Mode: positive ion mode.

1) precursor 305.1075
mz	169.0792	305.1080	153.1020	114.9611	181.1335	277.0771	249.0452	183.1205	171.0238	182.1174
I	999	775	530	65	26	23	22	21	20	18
assignment	C8H13N2S+ (C4H9O3P lost)	C12H22N2O3PS+ (precursor)	-	H4O3PS+ (C12H18N2 lost)	-	-	-	-	-	-
ID: [M+H]+ of C12H21N2O3PS: diazinon, CCOP(=S)(OCC)Oc1cc(C)nc(C(C)C)n1. RT 626 s.
Possible structures for C12H21N2O3PS [M+H]+ (probability): diazinon, CCOP(=S)(OCC)Oc1cc(C)nc(C(C)C)n1 (0.93) | something else (0.07)

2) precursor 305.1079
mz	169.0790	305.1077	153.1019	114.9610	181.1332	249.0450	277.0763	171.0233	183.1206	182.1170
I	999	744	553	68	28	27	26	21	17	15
assignment	C8H13N2S+ (C4H9O3P lost)	C12H22N2O3PS+ (precursor)	-	H4O3PS+ (C12H18N2 lost)	-	-	-	-	-	-
ID: [M+H]+ of C12H21N2O3PS: diazinon, CCOP(=S)(OCC)Oc1cc(C)nc(C(C)C)n1. Class: Carboxylic acids and derivatives. RT 625 s.
Possible structures for C12H21N2O3PS [M+H]+ (probability): diazinon, CCOP(=S)(OCC)Oc1cc(C)nc(C(C)C)n1 (0.93) | something else (0.07)

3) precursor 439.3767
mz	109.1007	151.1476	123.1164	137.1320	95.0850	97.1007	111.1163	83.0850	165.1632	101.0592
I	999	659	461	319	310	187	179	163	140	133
assignment	C8H13+	C11H19+	C9H15+	C10H17+	C7H11+	C7H13+	C8H15+	C6H11+	C12H21+	C5H9O2+
ID: Likely formula C27H50O4 ([M+H]+, ion C27H51O4+). RT 640 s.

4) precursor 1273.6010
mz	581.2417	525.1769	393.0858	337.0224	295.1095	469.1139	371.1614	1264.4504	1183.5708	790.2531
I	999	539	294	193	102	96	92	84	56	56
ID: Unknown. RT 630 s.

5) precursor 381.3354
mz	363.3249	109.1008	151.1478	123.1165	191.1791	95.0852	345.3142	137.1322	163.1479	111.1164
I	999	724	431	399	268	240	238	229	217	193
assignment	C24H43O2+ (H2O lost)	C8H13+	C11H19+	C9H15+	C14H23+ (C10H22O3 lost)	C7H11+	C24H41O+ (2 H2O lost)	C10H17+	C12H19+	C8H15+
ID: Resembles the [M+H]+ spectrum of FA 22:1 (m/z 339.3258); the precursor differs by +C2H2O. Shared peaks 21, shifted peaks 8. Ion C24H45O3+, neutral C24H44O3. The link is tentative. RT 633 s.

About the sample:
Mass spectrometer: LTQ Orbitrap Elite
Run type: standard
Material: sea spray aerosol on filter
Study: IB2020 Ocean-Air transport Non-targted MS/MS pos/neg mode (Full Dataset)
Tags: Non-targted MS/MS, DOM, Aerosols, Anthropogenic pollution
